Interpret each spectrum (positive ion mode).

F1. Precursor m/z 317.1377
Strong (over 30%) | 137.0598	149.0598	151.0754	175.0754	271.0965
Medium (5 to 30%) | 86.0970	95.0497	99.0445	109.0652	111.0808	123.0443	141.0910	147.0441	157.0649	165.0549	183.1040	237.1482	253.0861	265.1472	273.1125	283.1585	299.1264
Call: Formula only (level 4): ion C18H21O5+; adduct uncertain. Eluted at 137 s.
Fragment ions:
- 273.1125 = C16H17O4+ loss of C2H4O
- 271.0965 = C16H15O4+ loss of C2H6O
- 253.0861 = C16H13O3+ loss of C2H8O2
- 175.0754 = C11H11O2+
- 165.0549 = C9H9O3+
- 157.0649 = C11H9O+
- 151.0754 = C9H11O2+
- 149.0598 = C9H9O2+
- 147.0441 = C9H7O2+
- 141.0910 = C8H13O2+
- 137.0598 = C8H9O2+
- 123.0443 = C7H7O2+
- 111.0808 = C7H11O+
- 109.0652 = C7H9O+
- 99.0445 = C5H7O2+
- 95.0497 = C6H7O+

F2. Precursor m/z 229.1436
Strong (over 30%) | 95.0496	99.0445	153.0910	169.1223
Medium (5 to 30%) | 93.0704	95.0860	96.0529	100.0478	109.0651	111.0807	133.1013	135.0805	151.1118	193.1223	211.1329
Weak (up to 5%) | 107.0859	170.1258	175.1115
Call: Likely formula C12H20O4 ([M+H]+, ion C12H21O4+). Eluted at 116 s.
Fragment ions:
- 211.1329 = C12H19O3+ loss of H2O
- 193.1223 = C12H17O2+ loss of 2 H2O
- 175.1115 = C12H15O+ loss of 3 H2O
- 169.1223 = C10H17O2+ loss of C2H4O2
- 153.0910 = C9H13O2+ loss of C3H8O2
- 151.1118 = C10H15O+ loss of C2H6O3
- 135.0805 = C9H11O+ loss of C3H10O3
- 133.1013 = C10H13+ loss of C2H8O4
- 111.0807 = C7H11O+
- 109.0651 = C7H9O+
- 107.0859 = C8H11+
- 99.0445 = C5H7O2+
- 95.0860 = C7H11+
- 95.0496 = C6H7O+
- 93.0704 = C7H9+

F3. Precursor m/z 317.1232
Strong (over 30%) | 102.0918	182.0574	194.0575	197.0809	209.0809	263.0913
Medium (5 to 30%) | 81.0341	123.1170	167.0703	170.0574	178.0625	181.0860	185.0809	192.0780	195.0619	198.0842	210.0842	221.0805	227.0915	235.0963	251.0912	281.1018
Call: Likely formula C14H20O8 ([M+H]+, ion C14H21O8+). Eluted at 112 s.
Fragment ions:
- 281.1018 = C14H17O6+ loss of 2 H2O
- 263.0913 = C14H15O5+ loss of 3 H2O
- 251.0912 = C13H15O5+ loss of CH6O3
- 235.0963 = C13H15O4+ loss of CH6O4
- 227.0915 = C11H15O5+ loss of C3H6O3
- 221.0805 = C12H13O4+ loss of C2H8O4
- 209.0809 = C11H13O4+
- 197.0809 = C10H13O4+
- 194.0575 = C10H10O4+•
- 185.0809 = C9H13O4+
- 182.0574 = C9H10O4+•
- 181.0860 = C10H13O3+
- 178.0625 = C10H10O3+•
- 170.0574 = C8H10O4+•
- 167.0703 = C9H11O3+
- 123.1170 = C9H15+
- 81.0341 = C5H5O+

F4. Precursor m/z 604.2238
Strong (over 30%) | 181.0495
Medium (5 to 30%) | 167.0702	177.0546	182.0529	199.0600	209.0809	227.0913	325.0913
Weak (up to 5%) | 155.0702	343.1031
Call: Likely formula C26H34O15 ([M+NH4]+, ion C26H38NO15+). Eluted at 125 s.
Candidates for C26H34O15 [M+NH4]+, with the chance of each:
- COc1cc(C(=O)OCC2OC(OC(CO)C(O)c3cc(OC)c(O)c(OC)c3)C(O)C(O)C2O)cc(OC)c1O: 45%
- COc1cc(C(=O)OCC2OC(Oc3c(OC)cc(C(O)C(O)CO)cc3OC)C(O)C(O)C2O)cc(OC)c1O (in silico): 10%
- none of these: 45%
Fragment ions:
- 343.1031 = C15H19O9+
- 325.0913 = C15H17O8+
- 227.0913 = C11H15O5+
- 209.0809 = C11H13O4+
- 199.0600 = C9H11O5+
- 181.0495 = C9H9O4+
- 177.0546 = C10H9O3+
- 167.0702 = C9H11O3+
- 155.0702 = C8H11O3+

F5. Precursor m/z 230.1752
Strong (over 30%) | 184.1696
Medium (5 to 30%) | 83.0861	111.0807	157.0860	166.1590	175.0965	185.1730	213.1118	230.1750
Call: Likely formula C12H23NO3 ([M+H]+, ion C12H24NO3+). Eluted at 138 s.
Fragment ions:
- 230.1750 = C12H24NO3+ (precursor)
- 184.1696 = C11H22NO+ loss of CH2O2
- 166.1590 = C11H20N+ loss of CH2O2 + H2O
- 157.0860 = C8H13O3+ loss of C4H11N
- 111.0807 = C7H11O+
- 83.0861 = C6H11+

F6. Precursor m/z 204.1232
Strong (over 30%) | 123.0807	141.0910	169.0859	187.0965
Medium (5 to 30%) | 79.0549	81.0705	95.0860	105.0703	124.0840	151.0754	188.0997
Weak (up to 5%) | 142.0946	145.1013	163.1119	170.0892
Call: Composition C9H18NO4+; not identified further. Eluted at 126 s.
Fragment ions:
- 187.0965 = C9H15O4+ loss of NH3
- 169.0859 = C9H13O3+ loss of H2O + NH3
- 151.0754 = C9H11O2+ loss of 2 H2O + NH3
- 141.0910 = C8H13O2+ loss of CH5NO2
- 105.0703 = C8H9+ loss of CH9NO4
- 95.0860 = C7H11+
- 81.0705 = C6H9+
- 79.0549 = C6H7+

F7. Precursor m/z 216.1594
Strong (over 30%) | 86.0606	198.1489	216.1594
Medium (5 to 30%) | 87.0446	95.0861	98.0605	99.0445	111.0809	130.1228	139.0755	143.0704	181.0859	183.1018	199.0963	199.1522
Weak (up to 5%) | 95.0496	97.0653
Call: Likely formula C11H21NO3 ([M+H]+, ion C11H22NO3+). Eluted at 112 s.
Fragment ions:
- 216.1594 = C11H22NO3+ (precursor)
- 198.1489 = C11H20NO2+ loss of H2O
- 143.0704 = C7H11O3+ loss of C4H11N
- 139.0755 = C8H11O2+ loss of C3H11NO
- 130.1228 = C7H16NO+ loss of C4H6O2
- 111.0809 = C7H11O+
- 99.0445 = C5H7O2+
- 98.0605 = C5H8NO+
- 97.0653 = C6H9O+
- 95.0861 = C7H11+
- 95.0496 = C6H7O+
- 87.0446 = C4H7O2+
- 86.0606 = C4H8NO+

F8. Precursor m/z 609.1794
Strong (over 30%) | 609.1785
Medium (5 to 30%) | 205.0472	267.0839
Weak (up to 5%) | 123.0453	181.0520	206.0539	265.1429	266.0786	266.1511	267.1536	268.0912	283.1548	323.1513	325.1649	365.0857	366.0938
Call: Likely formula C26H34O15 ([M+Na]+, ion C26H34NaO15+). Eluted at 124 s.
Candidates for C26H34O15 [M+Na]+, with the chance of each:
- COc1cc(C(=O)OCC2OC(OC(CO)C(O)c3cc(OC)c(O)c(OC)c3)C(O)C(O)C2O)cc(OC)c1O: 22%
- COc1cc(C(=O)OCC2OC(Oc3c(OC)cc(C(O)C(O)CO)cc3OC)C(O)C(O)C2O)cc(OC)c1O (in silico): 15%
- none of these: 63%
Fragment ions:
- 609.1785 = C26H34NaO15+ (precursor)
- 365.0857 = C15H18NaO9+
- 325.1649 = C17H25O6+
- 283.1548 = C15H23O5+
- 267.0839 = C11H16NaO6+
- 265.1429 = C15H21O4+
- 205.0472 = C9H10NaO4+

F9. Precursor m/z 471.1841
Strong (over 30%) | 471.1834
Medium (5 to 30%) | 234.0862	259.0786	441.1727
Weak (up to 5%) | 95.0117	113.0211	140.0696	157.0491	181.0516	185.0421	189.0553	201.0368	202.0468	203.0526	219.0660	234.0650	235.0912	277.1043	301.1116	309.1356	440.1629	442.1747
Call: Likely formula C20H32O11 ([M+Na]+, ion C20H32NaO11+). Eluted at 124 s.
Candidates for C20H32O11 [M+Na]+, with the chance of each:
- COc1cc(CCCO)cc(OC)c1OC(CO)COC1OC(CO)C(O)C(O)C1O (in silico): 19%
- COc1cc(OC(CO)COC2OC(CO)C(O)C(O)C2O)c(OC)cc1CCCO: 13%
- none of these: 68%
Fragment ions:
- 471.1834 = C20H32NaO11+ (precursor)
- 441.1727 = C19H30NaO10+ loss of CH2O
- 277.1043 = C13H18NaO5+
- 259.0786 = C9H16NaO7+
- 234.0862 = C11H15NaO4+•
- 219.0660 = C12H11O4+
- 203.0526 = C6H12NaO6+
- 201.0368 = C6H10NaO6+
- 189.0553 = C11H9O3+
- 185.0421 = C6H10NaO5+
- 157.0491 = C7H9O4+
- 113.0211 = C3H6NaO3+

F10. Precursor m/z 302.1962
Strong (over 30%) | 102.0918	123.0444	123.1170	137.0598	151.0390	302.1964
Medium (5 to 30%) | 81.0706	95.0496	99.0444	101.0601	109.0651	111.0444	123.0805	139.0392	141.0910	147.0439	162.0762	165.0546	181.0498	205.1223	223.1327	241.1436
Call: Composition C15H28NO5+; not identified further. Eluted at 131 s.
Fragment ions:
- 302.1964 = C15H28NO5+ (precursor)
- 241.1436 = C13H21O4+ loss of C2H7NO
- 223.1327 = C13H19O3+ loss of C2H9NO2
- 205.1223 = C13H17O2+ loss of C2H11NO3
- 165.0546 = C9H9O3+
- 162.0762 = C6H12NO4+
- 151.0390 = C8H7O3+
- 147.0439 = C9H7O2+
- 141.0910 = C8H13O2+
- 139.0392 = C7H7O3+
- 137.0598 = C8H9O2+
- 123.1170 = C9H15+
- 123.0444 = C7H7O2+
- 111.0444 = C6H7O2+
- 109.0651 = C7H9O+
- 101.0601 = C5H9O2+
- 99.0444 = C5H7O2+
- 95.0496 = C6H7O+
- 81.0706 = C6H9+

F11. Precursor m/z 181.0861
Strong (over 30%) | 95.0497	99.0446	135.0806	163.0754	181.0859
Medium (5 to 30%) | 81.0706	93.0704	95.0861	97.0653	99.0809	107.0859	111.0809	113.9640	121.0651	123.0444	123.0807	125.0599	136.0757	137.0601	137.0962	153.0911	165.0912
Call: Composition C10H13O3+; not identified further. Possibly an in-source product of F7. Eluted at 115 s.
Fragment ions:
- 181.0859 = C10H13O3+ (precursor)
- 163.0754 = C10H11O2+ loss of H2O
- 153.0911 = C9H13O2+ loss of CO
- 137.0962 = C9H13O+ loss of CO2
- 137.0601 = C8H9O2+ loss of C2H4O
- 135.0806 = C9H11O+ loss of CH2O2
- 125.0599 = C7H9O2+ loss of C3H4O
- 123.0444 = C7H7O2+ loss of C3H6O
- 121.0651 = C8H9O+ loss of C2H4O2
- 111.0809 = C7H11O+ loss of C3H2O2
- 107.0859 = C8H11+ loss of C2H2O3
- 99.0809 = C6H11O+ loss of C4H2O2
- 99.0446 = C5H7O2+ loss of C5H6O
- 97.0653 = C6H9O+ loss of C4H4O2
- 95.0861 = C7H11+ loss of C3H2O3
- 95.0497 = C6H7O+ loss of C4H6O2
- 93.0704 = C7H9+ loss of C3H4O3
- 81.0706 = C6H9+

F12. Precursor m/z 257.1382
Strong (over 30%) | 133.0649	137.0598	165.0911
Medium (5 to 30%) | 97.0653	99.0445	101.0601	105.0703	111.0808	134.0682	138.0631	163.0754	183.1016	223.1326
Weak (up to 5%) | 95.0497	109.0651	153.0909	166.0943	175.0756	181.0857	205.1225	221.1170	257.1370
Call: Likely formula C13H20O5 ([M+H]+, ion C13H21O5+). Eluted at 122 s.
Candidates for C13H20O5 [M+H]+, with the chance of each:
- 2-[4-(3-Hydroxypropyl)-2-methoxyphenoxy]-1,3-propanediol, COc1cc(CCCO)ccc1OC(CO)CO: 18%
- none of these: 82%
Fragment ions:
- 257.1370 = C13H21O5+ (precursor)
- 221.1170 = C13H17O3+ loss of 2 H2O
- 183.1016 = C10H15O3+ loss of C3H6O2
- 181.0857 = C10H13O3+ loss of C3H8O2
- 175.0756 = C11H11O2+ loss of C2H10O3
- 165.0911 = C10H13O2+ loss of C3H8O3
- 163.0754 = C10H11O2+ loss of C3H10O3
- 153.0909 = C9H13O2+
- 137.0598 = C8H9O2+
- 133.0649 = C9H9O+
- 111.0808 = C7H11O+
- 109.0651 = C7H9O+
- 105.0703 = C8H9+
- 101.0601 = C5H9O2+
- 99.0445 = C5H7O2+
- 97.0653 = C6H9O+
- 95.0497 = C6H7O+

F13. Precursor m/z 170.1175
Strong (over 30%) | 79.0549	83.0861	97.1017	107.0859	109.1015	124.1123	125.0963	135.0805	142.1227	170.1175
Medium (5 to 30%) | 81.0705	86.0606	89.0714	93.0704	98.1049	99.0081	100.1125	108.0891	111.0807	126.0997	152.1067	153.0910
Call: Composition C9H16NO2+; not identified further. Eluted at 132 s.
Fragment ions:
- 170.1175 = C9H16NO2+ (precursor)
- 153.0910 = C9H13O2+ loss of NH3
- 152.1067 = C9H14NO+ loss of H2O
- 142.1227 = C8H16NO+ loss of CO
- 135.0805 = C9H11O+ loss of H2O + NH3
- 124.1123 = C8H14N+ loss of CH2O2
- 111.0807 = C7H11O+ loss of C2H5NO
- 109.1015 = C8H13+ loss of CH3NO2
- 107.0859 = C8H11+ loss of CH5NO2
- 100.1125 = C6H14N+ loss of C3H2O2
- 97.1017 = C7H13+ loss of C2H3NO2
- 93.0704 = C7H9+ loss of C2H7NO2
- 86.0606 = C4H8NO+ loss of C5H8O
- 83.0861 = C6H11+ loss of C3H5NO2
- 81.0705 = C6H9+ loss of C3H7NO2
- 79.0549 = C6H7+ loss of C3H9NO2

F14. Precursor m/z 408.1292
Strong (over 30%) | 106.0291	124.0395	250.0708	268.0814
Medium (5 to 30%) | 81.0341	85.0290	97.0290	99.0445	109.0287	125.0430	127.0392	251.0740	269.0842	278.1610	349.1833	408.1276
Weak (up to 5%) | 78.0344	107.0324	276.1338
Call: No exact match. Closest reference: Poliothrysoside, O=C(OCC1OC(Oc2ccc(O)cc2CO)C(O)C(O)C1O)c1ccccc1 ([M+H]+ 407.1337), shifted by +0.9952 (+N -CH). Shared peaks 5, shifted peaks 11. So [M+H]+ of C19H21NO9. Treat the relationship as a lead only. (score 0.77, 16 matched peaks). Eluted at 125 s.
Fragment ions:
- 408.1276 = C19H22NO9+ (precursor)
- 268.0814 = C12H14NO6+
- 250.0708 = C12H12NO5+
- 127.0392 = C6H7O3+
- 124.0395 = C6H6NO2+
- 109.0287 = C6H5O2+
- 106.0291 = C6H4NO+
- 97.0290 = C5H5O2+
- 85.0290 = C4H5O2+
- 81.0341 = C5H5O+
- 78.0344 = C5H4N+

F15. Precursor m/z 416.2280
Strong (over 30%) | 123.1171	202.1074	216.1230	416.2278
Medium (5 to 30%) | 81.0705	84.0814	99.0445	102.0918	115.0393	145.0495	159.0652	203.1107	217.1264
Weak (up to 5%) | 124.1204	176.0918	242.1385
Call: Likely formula C20H33NO8 ([M+H]+, ion C20H34NO8+). Eluted at 133 s.
Fragment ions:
- 416.2278 = C20H34NO8+ (precursor)
- 242.1385 = C12H20NO4+
- 216.1230 = C10H18NO4+
- 202.1074 = C9H16NO4+
- 176.0918 = C7H14NO4+
- 159.0652 = C7H11O4+
- 145.0495 = C6H9O4+
- 123.1171 = C9H15+
- 115.0393 = C5H7O3+
- 102.0918 = C5H12NO+
- 99.0445 = C5H7O2+
- 84.0814 = C5H10N+
- 81.0705 = C6H9+

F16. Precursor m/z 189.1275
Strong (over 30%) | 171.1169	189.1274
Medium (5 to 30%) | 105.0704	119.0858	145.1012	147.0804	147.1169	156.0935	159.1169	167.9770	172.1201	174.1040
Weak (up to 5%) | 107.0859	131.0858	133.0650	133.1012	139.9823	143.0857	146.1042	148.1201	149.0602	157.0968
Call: Composition C13H17O+; not identified further. Eluted at 115 s.
Fragment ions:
- 189.1274 = C13H17O+ (precursor)
- 174.1040 = C12H14O+•
- 171.1169 = C13H15+ loss of H2O
- 159.1169 = C12H15+ loss of CH2O
- 156.0935 = C12H12+•
- 147.1169 = C11H15+ loss of C2H2O
- 147.0804 = C10H11O+ loss of C3H6
- 145.1012 = C11H13+ loss of C2H4O
- 143.0857 = C11H11+ loss of C2H6O
- 133.1012 = C10H13+ loss of C3H4O
- 133.0650 = C9H9O+ loss of C4H8
- 131.0858 = C10H11+ loss of C3H6O
- 119.0858 = C9H11+ loss of C4H6O
- 107.0859 = C8H11+ loss of C5H6O
- 105.0704 = C8H9+ loss of C5H8O

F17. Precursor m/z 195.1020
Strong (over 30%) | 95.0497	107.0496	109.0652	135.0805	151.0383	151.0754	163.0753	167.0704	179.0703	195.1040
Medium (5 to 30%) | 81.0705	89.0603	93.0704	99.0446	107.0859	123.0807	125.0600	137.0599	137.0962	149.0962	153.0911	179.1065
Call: Not annotated. Eluted at 119 s.

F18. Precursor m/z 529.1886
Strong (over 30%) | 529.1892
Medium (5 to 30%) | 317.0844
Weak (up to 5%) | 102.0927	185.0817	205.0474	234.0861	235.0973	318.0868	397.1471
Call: Likely formula C22H34O13 ([M+Na]+, ion C22H34NaO13+). Eluted at 113 s.
Fragment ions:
- 529.1892 = C22H34NaO13+ (precursor)
- 397.1471 = C17H26NaO9+
- 317.0844 = C11H18NaO9+
- 235.0973 = C13H15O4+
- 234.0861 = C11H15NaO4+•
- 205.0474 = C9H10NaO4+
- 185.0817 = C9H13O4+

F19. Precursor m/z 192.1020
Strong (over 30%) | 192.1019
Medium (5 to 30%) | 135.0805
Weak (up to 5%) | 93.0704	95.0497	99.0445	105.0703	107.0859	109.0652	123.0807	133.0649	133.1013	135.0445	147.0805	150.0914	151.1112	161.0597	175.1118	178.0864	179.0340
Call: Composition C11H14NO2+; not identified further. Eluted at 114 s.
Fragment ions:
- 192.1019 = C11H14NO2+ (precursor)
- 178.0864 = C10H12NO2+ loss of CH2
- 161.0597 = C10H9O2+ loss of CH5N
- 150.0914 = C9H12NO+ loss of C2H2O
- 147.0805 = C10H11O+ loss of CH3NO
- 135.0805 = C9H11O+ loss of C2H3NO
- 135.0445 = C8H7O2+ loss of C3H7N
- 133.1013 = C10H13+ loss of CHNO2
- 133.0649 = C9H9O+ loss of C2H5NO
- 109.0652 = C7H9O+ loss of C4H5NO
- 107.0859 = C8H11+ loss of C3H3NO2
- 105.0703 = C8H9+ loss of C3H5NO2
- 99.0445 = C5H7O2+ loss of C6H7N
- 95.0497 = C6H7O+ loss of C5H7NO
- 93.0704 = C7H9+ loss of C4H5NO2

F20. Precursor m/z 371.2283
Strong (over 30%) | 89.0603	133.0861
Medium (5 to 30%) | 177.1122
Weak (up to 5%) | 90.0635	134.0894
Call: [M+H]+ of C16H34O9: Octaethylene glycol, OCCOCCOCCOCCOCCOCCOCCOCCO. Eluted at 121 s.
Candidates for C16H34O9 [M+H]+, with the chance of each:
- Octaethylene glycol, OCCOCCOCCOCCOCCOCCOCCOCCO: 92%
- none of these: 8%
Fragment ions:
- 177.1122 = C8H17O4+
- 133.0861 = C6H13O3+
- 89.0603 = C4H9O2+

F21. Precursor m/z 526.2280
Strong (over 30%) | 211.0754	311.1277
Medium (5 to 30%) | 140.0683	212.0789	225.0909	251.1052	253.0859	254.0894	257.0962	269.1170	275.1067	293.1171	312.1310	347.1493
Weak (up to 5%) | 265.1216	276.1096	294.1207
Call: Likely formula C25H32O11 ([M+NH4]+, ion C25H36NO11+). Likely class: Diarylheptanoids. Eluted at 118 s.
Fragment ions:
- 347.1493 = C19H23O6+
- 275.1067 = C19H15O2+
- 269.1170 = C17H17O3+
- 265.1216 = C18H17O2+
- 257.0962 = C19H13O+
- 253.0859 = C16H13O3+
- 225.0909 = C15H13O2+
- 211.0754 = C14H11O2+

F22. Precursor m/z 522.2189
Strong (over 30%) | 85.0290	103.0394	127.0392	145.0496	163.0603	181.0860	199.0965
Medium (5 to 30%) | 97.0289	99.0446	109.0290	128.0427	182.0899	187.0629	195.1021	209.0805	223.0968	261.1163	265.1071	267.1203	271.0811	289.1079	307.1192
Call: Likely formula C22H32O13 ([M+NH4]+, ion C22H36NO13+). Eluted at 121 s.
Fragment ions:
- 271.0811 = C12H15O7+
- 265.1071 = C14H17O5+
- 223.0968 = C12H15O4+
- 209.0805 = C11H13O4+
- 199.0965 = C10H15O4+
- 195.1021 = C11H15O3+
- 181.0860 = C10H13O3+
- 163.0603 = C6H11O5+
- 145.0496 = C6H9O4+
- 127.0392 = C6H7O3+
- 109.0290 = C6H5O2+
- 103.0394 = C4H7O3+
- 99.0446 = C5H7O2+
- 97.0289 = C5H5O2+
- 85.0290 = C4H5O2+

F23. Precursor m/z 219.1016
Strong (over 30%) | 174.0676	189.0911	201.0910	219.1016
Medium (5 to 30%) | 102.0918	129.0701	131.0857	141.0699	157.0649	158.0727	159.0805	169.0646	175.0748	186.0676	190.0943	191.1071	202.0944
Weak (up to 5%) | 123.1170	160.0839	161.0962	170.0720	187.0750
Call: Composition C13H15O3+; not identified further. May be an in-source fragment. Eluted at 139 s.
Fragment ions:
- 219.1016 = C13H15O3+ (precursor)
- 201.0910 = C13H13O2+ loss of H2O
- 191.1071 = C12H15O2+ loss of CO
- 189.0911 = C12H13O2+ loss of CH2O
- 187.0750 = C12H11O2+ loss of CH4O
- 175.0748 = C11H11O2+ loss of C2H4O
- 174.0676 = C11H10O2+•
- 169.0646 = C12H9O+ loss of CH6O2
- 161.0962 = C11H13O+ loss of C2H2O2
- 159.0805 = C11H11O+ loss of C2H4O2
- 157.0649 = C11H9O+ loss of C2H6O2
- 141.0699 = C11H9+ loss of C2H6O3
- 131.0857 = C10H11+ loss of C3H4O3
- 129.0701 = C10H9+ loss of C3H6O3

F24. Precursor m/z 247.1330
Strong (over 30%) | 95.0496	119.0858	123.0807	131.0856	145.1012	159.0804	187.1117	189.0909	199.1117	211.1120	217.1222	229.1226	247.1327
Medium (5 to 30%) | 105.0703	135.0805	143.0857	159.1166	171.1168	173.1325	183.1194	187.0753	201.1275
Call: Composition C15H19O3+; not identified further. Eluted at 127 s.
Fragment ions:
- 247.1327 = C15H19O3+ (precursor)
- 229.1226 = C15H17O2+ loss of H2O
- 217.1222 = C14H17O2+ loss of CH2O
- 211.1120 = C15H15O+ loss of 2 H2O
- 201.1275 = C14H17O+ loss of CH2O2
- 199.1117 = C14H15O+ loss of CH4O2
- 189.0909 = C12H13O2+ loss of C3H6O
- 187.1117 = C13H15O+ loss of C2H4O2
- 187.0753 = C12H11O2+ loss of C3H8O
- 173.1325 = C13H17+ loss of C2H2O3
- 171.1168 = C13H15+ loss of C2H4O3
- 159.1166 = C12H15+ loss of C3H4O3
- 159.0804 = C11H11O+ loss of C4H8O2
- 145.1012 = C11H13+
- 143.0857 = C11H11+
- 135.0805 = C9H11O+
- 131.0856 = C10H11+
- 119.0858 = C9H11+
- 105.0703 = C8H9+
- 95.0496 = C6H7O+

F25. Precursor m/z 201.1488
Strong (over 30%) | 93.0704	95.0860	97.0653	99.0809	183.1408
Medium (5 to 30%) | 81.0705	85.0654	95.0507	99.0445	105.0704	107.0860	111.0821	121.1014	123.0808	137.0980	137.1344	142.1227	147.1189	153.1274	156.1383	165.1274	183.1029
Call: Likely formula C11H20O3 ([M+H]+, ion C11H21O3+). Eluted at 116 s.
Fragment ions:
- 165.1274 = C11H17O+ loss of 2 H2O
- 153.1274 = C10H17O+ loss of CH4O2
- 121.1014 = C9H13+ loss of C2H8O3
- 107.0860 = C8H11+ loss of C3H10O3
- 105.0704 = C8H9+ loss of C3H12O3
- 99.0809 = C6H11O+
- 99.0445 = C5H7O2+
- 97.0653 = C6H9O+
- 95.0860 = C7H11+
- 93.0704 = C7H9+
- 85.0654 = C5H9O+
- 81.0705 = C6H9+

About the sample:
Species named by the depositors: Homo sapiens
Instrument: Q Exactive
Preparation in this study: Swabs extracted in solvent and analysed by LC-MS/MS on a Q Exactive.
Material: car surface swab
Area: driver
Title: MS Group 3 through 3
Accession: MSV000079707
